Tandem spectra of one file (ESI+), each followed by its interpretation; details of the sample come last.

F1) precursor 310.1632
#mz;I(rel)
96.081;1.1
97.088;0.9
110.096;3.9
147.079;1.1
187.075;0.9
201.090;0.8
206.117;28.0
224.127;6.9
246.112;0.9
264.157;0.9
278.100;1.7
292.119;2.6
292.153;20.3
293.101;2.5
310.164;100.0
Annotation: Ion formula C16H24NO5+; adduct and structure open. RT = 206 s.
Peak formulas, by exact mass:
  310.164 precursor
  292.153 C16H22NO4+
  224.127 C12H18NO3+
  206.117 C12H16NO2+
  110.096 C7H12N+

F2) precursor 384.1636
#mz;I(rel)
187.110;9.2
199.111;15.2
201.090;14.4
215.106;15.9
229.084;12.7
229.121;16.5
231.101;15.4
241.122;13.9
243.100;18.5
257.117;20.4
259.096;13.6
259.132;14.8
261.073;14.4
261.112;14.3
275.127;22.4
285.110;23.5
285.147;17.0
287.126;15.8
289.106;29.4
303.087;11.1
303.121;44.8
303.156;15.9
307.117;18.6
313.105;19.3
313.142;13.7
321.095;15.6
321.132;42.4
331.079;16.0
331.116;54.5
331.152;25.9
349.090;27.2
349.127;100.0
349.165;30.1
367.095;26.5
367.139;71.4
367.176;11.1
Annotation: Likely formula C18H22O8 ([M+NH4]+, ion C18H26NO8+). RT = 229 s.
Peak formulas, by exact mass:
  349.127 C18H21O7+
  331.116 C18H19O6+
  321.132 C17H21O6+
  321.095 C16H17O7+
  307.117 C16H19O6+
  303.121 C17H19O5+
  289.106 C16H17O5+
  287.126 C17H19O4+
  285.110 C17H17O4+
  275.127 C16H19O4+
  261.112 C15H17O4+
  259.132 C16H19O3+
  257.117 C16H17O3+
  243.100 C15H15O3+
  241.122 C16H17O2+
  231.101 C14H15O3+
  229.121 C15H17O2+
  215.106 C14H15O2+
  201.090 C13H13O2+
  199.111 C14H15O+
  187.110 C13H15O+

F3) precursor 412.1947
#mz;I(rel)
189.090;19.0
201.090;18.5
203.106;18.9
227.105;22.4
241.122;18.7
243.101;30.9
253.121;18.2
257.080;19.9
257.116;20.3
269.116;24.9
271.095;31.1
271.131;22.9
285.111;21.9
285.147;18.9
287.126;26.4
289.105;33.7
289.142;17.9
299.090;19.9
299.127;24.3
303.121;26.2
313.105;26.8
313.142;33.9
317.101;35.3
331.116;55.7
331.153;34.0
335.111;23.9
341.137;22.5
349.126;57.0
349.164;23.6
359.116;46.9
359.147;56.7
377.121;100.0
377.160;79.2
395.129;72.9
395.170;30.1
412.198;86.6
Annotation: No annotation. RT = 246 s

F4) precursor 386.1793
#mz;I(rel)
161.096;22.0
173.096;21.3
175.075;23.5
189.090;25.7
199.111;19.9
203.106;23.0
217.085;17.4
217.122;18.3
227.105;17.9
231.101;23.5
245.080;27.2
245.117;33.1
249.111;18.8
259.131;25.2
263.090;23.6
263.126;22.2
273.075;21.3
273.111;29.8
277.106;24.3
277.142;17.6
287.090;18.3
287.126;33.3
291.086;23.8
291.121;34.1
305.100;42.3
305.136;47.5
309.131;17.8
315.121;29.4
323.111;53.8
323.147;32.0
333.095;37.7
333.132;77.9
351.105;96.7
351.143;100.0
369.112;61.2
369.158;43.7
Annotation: Likely formula C18H24O8 ([M+NH4]+, ion C18H28NO8+). RT = 243 s.
Peak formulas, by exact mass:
  351.143 C18H23O7+
  333.132 C18H21O6+
  323.147 C17H23O6+
  323.111 C16H19O7+
  315.121 C18H19O5+
  305.136 C17H21O5+
  305.100 C16H17O6+
  291.121 C16H19O5+
  291.086 C15H15O6+
  287.126 C17H19O4+
  287.090 C16H15O5+
  277.142 C16H21O4+
  277.106 C15H17O5+
  273.111 C16H17O4+
  273.075 C15H13O5+
  263.126 C15H19O4+
  259.131 C16H19O3+
  249.111 C14H17O4+
  245.117 C15H17O3+
  227.105 C15H15O2+
  217.122 C14H17O2+
  203.106 C13H15O2+
  199.111 C14H15O+
  189.090 C12H13O2+
  175.075 C11H11O2+
  173.096 C12H13O+
  161.096 C11H13O+

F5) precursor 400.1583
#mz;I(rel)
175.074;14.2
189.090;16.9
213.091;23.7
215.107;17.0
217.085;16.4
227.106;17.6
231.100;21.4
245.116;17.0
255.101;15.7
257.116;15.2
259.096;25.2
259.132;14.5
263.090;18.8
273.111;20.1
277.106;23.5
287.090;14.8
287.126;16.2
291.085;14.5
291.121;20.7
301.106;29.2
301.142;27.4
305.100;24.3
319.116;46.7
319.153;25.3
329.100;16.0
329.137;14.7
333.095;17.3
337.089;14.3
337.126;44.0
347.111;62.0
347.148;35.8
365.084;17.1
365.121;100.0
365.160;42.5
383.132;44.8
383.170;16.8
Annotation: Likely formula C18H22O9 ([M+NH4]+, ion C18H26NO9+). RT = 233 s.
Peak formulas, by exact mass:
  383.132 C18H23O9+
  365.121 C18H21O8+
  347.111 C18H19O7+
  337.126 C17H21O7+
  337.089 C16H17O8+
  333.095 C17H17O7+
  329.100 C18H17O6+
  319.116 C17H19O6+
  305.100 C16H17O6+
  301.106 C17H17O5+
  291.121 C16H19O5+
  291.085 C15H15O6+
  287.126 C17H19O4+
  287.090 C16H15O5+
  277.106 C15H17O5+
  273.111 C16H17O4+
  263.090 C14H15O5+
  259.132 C16H19O3+
  259.096 C15H15O4+
  257.116 C16H17O3+
  255.101 C16H15O3+
  245.116 C15H17O3+
  231.100 C14H15O3+
  227.106 C15H15O2+
  217.085 C13H13O3+
  215.107 C14H15O2+
  213.091 C14H13O2+
  189.090 C12H13O2+
  175.074 C11H11O2+

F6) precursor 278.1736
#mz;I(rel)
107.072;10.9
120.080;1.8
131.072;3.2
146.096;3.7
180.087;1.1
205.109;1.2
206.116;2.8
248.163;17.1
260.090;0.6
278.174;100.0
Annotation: Ion formula C16H24NO3+; adduct and structure open. RT = 200 s.
Peak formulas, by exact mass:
  278.174 precursor
  248.163 C15H22NO2+
  206.116 C12H16NO2+
  146.096 C10H12N+
  131.072 C9H9N+•
  120.080 C8H10N+
  107.072 C7H9N+•

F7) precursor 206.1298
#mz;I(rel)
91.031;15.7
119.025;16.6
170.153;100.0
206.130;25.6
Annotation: Likely formula C10H20ClNO ([M+H]+, ion C10H21ClNO+). Class: Fatty Acyls. RT = 232 s.
Peak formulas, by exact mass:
  206.130 precursor
  170.153 C10H20NO+
  119.025 C5H8ClO+
  91.031 C4H8Cl+
Ranked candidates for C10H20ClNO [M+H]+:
  5-chloro-N-(3-methylbutyl)pentanamide, CC(C)CCNC(=O)CCCCCl: 16%
  5-chloro-N-pentylpentanamide, CCCCCNC(=O)CCCCCl: 15%
  5-chloro-N-(2-methylbutyl)pentanamide, CCC(C)CNC(=O)CCCCCl: 3%
  not listed: 66%

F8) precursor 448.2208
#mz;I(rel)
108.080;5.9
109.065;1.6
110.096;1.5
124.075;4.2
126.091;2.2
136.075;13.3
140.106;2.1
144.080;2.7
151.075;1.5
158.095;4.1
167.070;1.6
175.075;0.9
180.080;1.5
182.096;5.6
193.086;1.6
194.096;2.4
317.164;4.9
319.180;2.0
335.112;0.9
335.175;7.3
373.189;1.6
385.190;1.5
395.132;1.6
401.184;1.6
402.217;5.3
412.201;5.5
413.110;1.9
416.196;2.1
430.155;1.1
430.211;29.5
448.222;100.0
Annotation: Likely formula C26H29N3O4 ([M+H]+, ion C26H30N3O4+). RT = 265 s.
Peak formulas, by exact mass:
  448.222 precursor
  430.211 C26H28N3O3+
  416.196 C25H26N3O3+
  412.201 C26H26N3O2+
  401.184 C25H25N2O3+
  385.190 C25H25N2O2+
  373.189 C24H25N2O2+
  335.175 C21H23N2O2+
  317.164 C21H21N2O+
  194.096 C14H12N+
  193.086 C11H13O3+
  182.096 C13H12N+
  180.080 C13H10N+
  167.070 C9H11O3+
  158.095 C11H12N+
  151.075 C9H11O2+
  144.080 C10H10N+
  140.106 C8H14NO+
  136.075 C8H10NO+
  126.091 C7H12NO+
  124.075 C7H10NO+
  110.096 C7H12N+
  109.065 C7H9O+
  108.080 C7H10N+

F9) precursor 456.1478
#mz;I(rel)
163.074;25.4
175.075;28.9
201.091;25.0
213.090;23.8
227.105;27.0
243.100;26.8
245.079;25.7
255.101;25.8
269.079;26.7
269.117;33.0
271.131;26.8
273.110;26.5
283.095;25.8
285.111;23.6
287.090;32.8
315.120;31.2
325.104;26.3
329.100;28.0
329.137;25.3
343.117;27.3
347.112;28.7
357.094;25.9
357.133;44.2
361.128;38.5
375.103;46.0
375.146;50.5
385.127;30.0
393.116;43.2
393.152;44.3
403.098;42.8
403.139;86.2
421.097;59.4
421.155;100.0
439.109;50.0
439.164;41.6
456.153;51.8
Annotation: Not annotated. RT = 230 s

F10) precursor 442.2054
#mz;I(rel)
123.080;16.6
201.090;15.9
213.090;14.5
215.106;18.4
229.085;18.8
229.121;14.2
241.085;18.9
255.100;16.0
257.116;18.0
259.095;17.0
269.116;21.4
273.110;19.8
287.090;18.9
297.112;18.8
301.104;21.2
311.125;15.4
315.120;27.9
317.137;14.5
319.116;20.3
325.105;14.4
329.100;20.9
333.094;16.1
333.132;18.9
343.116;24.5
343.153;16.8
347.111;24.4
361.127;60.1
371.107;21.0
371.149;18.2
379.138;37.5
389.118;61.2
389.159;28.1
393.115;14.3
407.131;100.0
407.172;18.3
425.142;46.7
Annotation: Not annotated. RT = 244 s

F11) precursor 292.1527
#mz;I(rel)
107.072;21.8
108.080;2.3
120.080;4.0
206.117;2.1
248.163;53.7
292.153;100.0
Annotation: Ion formula C16H22NO4+; adduct and structure open. RT = 223 s.
Peak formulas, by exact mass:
  292.153 precursor
  248.163 C15H22NO2+
  120.080 C8H10N+
  108.080 C7H10N+
  107.072 C7H9N+•

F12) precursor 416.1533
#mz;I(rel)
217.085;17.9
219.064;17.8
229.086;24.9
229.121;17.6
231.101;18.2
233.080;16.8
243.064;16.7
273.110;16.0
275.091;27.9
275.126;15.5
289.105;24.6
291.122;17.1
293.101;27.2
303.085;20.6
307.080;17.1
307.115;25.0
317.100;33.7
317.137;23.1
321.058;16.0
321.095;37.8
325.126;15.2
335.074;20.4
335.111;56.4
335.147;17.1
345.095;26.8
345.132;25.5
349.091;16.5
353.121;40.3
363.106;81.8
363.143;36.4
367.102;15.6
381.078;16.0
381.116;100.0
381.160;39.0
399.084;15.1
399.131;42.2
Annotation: Likely formula C18H22O10 ([M+NH4]+, ion C18H26NO10+). RT = 200 s.
Peak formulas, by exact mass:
  381.116 C18H21O9+
  363.106 C18H19O8+
  353.121 C17H21O8+
  349.091 C17H17O8+
  345.095 C18H17O7+
  335.111 C17H19O7+
  335.074 C16H15O8+
  321.095 C16H17O7+
  321.058 C15H13O8+
  317.100 C17H17O6+
  307.080 C15H15O7+
  303.085 C16H15O6+
  293.101 C15H17O6+
  291.122 C16H19O5+
  275.126 C16H19O4+
  275.091 C15H15O5+
  233.080 C13H13O4+
  231.101 C14H15O3+
  229.121 C15H17O2+
  219.064 C12H11O4+
  217.085 C13H13O3+

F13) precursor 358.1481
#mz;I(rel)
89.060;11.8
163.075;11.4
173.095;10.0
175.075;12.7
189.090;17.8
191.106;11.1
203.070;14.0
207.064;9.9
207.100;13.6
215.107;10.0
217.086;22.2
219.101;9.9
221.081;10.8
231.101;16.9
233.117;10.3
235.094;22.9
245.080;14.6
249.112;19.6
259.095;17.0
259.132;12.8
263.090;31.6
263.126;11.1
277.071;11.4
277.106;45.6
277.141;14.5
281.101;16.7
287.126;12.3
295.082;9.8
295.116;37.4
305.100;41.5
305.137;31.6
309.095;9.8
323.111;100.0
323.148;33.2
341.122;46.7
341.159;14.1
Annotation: Likely formula C16H20O8 ([M+NH4]+, ion C16H24NO8+). RT = 218 s.
Peak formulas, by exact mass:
  341.122 C16H21O8+
  323.111 C16H19O7+
  309.095 C15H17O7+
  305.100 C16H17O6+
  295.116 C15H19O6+
  281.101 C14H17O6+
  277.106 C15H17O5+
  263.126 C15H19O4+
  263.090 C14H15O5+
  259.095 C15H15O4+
  249.112 C14H17O4+
  245.080 C14H13O4+
  233.117 C14H17O3+
  231.101 C14H15O3+
  221.081 C12H13O4+
  219.101 C13H15O3+
  217.086 C13H13O3+
  215.107 C14H15O2+
  207.100 C12H15O3+
  207.064 C11H11O4+
  191.106 C12H15O2+
  189.090 C12H13O2+
  175.075 C11H11O2+
  173.095 C12H13O+
  163.075 C10H11O2+
  89.060 C4H9O2+

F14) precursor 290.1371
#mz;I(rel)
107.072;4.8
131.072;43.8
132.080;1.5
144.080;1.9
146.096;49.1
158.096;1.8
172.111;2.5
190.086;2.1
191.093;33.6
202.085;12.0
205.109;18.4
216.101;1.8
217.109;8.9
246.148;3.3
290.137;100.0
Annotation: Ion formula C16H20NO4+; adduct and structure open. RT = 212 s.
Peak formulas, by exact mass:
  290.137 precursor
  246.148 C15H20NO2+
  217.109 C13H15NO2+•
  205.109 C12H15NO2+•
  202.085 C12H12NO2+
  191.093 C11H13NO2+•
  190.086 C11H12NO2+
  172.111 C12H14N+
  146.096 C10H12N+
  131.072 C9H9N+•

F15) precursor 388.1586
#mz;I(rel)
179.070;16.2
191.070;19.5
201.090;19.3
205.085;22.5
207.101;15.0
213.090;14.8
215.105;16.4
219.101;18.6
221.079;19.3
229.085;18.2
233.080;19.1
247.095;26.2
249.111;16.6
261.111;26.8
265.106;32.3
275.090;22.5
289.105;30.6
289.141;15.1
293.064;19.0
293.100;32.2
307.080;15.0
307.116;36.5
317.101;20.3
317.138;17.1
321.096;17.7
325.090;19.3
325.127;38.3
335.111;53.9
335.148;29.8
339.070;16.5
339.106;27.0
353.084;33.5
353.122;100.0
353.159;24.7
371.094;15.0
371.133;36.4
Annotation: Likely formula C17H22O9 ([M+NH4]+, ion C17H26NO9+). Class: Prenol lipids. RT = 223 s.
Peak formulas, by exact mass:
  353.122 C17H21O8+
  339.106 C16H19O8+
  335.111 C17H19O7+
  325.127 C16H21O7+
  325.090 C15H17O8+
  321.096 C16H17O7+
  317.101 C17H17O6+
  307.116 C16H19O6+
  307.080 C15H15O7+
  293.100 C15H17O6+
  293.064 C14H13O7+
  289.105 C16H17O5+
  275.090 C15H15O5+
  265.106 C14H17O5+
  261.111 C15H17O4+
  249.111 C14H17O4+
  247.095 C14H15O4+
  229.085 C14H13O3+
  221.079 C12H13O4+
  219.101 C13H15O3+
  215.105 C14H15O2+
  213.090 C14H13O2+
  207.101 C12H15O3+
  205.085 C12H13O3+
  201.090 C13H13O2+
  191.070 C11H11O3+
  179.070 C10H11O3+

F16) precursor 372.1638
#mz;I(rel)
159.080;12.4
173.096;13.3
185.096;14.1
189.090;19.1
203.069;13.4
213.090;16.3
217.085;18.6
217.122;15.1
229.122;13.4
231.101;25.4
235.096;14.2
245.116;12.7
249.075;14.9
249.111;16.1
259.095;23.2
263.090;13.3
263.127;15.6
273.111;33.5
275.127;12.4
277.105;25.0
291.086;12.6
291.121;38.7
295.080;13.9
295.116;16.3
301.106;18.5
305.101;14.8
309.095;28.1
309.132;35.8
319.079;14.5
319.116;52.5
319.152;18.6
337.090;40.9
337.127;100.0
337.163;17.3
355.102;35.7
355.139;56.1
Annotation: Likely formula C17H22O8 ([M+NH4]+, ion C17H26NO8+). RT = 229 s.
Peak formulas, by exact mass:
  337.127 C17H21O7+
  319.116 C17H19O6+
  309.132 C16H21O6+
  309.095 C15H17O7+
  305.101 C16H17O6+
  301.106 C17H17O5+
  295.116 C15H19O6+
  295.080 C14H15O7+
  291.121 C16H19O5+
  291.086 C15H15O6+
  277.105 C15H17O5+
  275.127 C16H19O4+
  273.111 C16H17O4+
  263.127 C15H19O4+
  263.090 C14H15O5+
  259.095 C15H15O4+
  249.111 C14H17O4+
  245.116 C15H17O3+
  235.096 C13H15O4+
  231.101 C14H15O3+
  229.122 C15H17O2+
  217.122 C14H17O2+
  213.090 C14H13O2+
  203.069 C12H11O3+
  189.090 C12H13O2+
  185.096 C13H13O+
  173.096 C12H13O+
  159.080 C11H11O+

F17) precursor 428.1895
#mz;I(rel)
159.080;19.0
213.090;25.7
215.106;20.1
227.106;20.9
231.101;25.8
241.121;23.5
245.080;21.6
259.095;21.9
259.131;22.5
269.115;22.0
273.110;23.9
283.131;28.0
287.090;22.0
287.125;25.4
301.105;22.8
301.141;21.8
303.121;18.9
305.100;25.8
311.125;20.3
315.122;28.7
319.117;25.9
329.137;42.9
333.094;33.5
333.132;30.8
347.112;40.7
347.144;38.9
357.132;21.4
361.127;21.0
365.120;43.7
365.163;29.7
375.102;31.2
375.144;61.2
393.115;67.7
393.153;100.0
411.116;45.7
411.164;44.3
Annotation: Likely formula C20H26O9 ([M+NH4]+, ion C20H30NO9+). RT = 261 s.
Peak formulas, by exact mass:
  411.164 C20H27O9+
  393.153 C20H25O8+
  361.127 C19H21O7+
  357.132 C20H21O6+
  333.132 C18H21O6+
  333.094 C17H17O7+
  329.137 C19H21O5+
  319.117 C17H19O6+
  315.122 C18H19O5+
  303.121 C17H19O5+
  301.141 C18H21O4+
  283.131 C18H19O3+
  269.115 C17H17O3+
  259.131 C16H19O3+
  231.101 C14H15O3+
  227.106 C15H15O2+
  215.106 C14H15O2+
  213.090 C14H13O2+
  159.080 C11H11O+

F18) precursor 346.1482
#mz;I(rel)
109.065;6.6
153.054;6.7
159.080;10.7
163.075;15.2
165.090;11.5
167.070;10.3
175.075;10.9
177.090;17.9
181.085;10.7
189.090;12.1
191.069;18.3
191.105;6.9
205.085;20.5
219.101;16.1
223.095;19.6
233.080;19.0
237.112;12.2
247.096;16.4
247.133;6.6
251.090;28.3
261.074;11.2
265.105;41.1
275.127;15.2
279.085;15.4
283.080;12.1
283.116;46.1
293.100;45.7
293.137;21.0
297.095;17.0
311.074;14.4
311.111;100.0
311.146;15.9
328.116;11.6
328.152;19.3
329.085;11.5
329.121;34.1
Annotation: Likely formula C15H20O8 ([M+NH4]+, ion C15H24NO8+). RT = 214 s.
Peak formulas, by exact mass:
  329.121 C15H21O8+
  311.111 C15H19O7+
  293.100 C15H17O6+
  283.116 C14H19O6+
  283.080 C13H15O7+
  279.085 C14H15O6+
  265.105 C14H17O5+
  261.074 C14H13O5+
  251.090 C13H15O5+
  247.096 C14H15O4+
  237.112 C13H17O4+
  233.080 C13H13O4+
  223.095 C12H15O4+
  219.101 C13H15O3+
  205.085 C12H13O3+
  191.105 C12H15O2+
  189.090 C12H13O2+
  181.085 C10H13O3+
  177.090 C11H13O2+
  175.075 C11H11O2+
  167.070 C9H11O3+
  165.090 C10H13O2+
  163.075 C10H11O2+
  159.080 C11H11O+
  153.054 C8H9O3+
  109.065 C7H9O+

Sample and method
Source given for the study: environmental samples
MS platform: Q Exactive
Material: soil dissolved organic matter
Setting: Amazon rain-forest soil
Method: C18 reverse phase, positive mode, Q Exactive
Extract: solid phase extraction (PPL), methanol
Dataset: Soil DOM
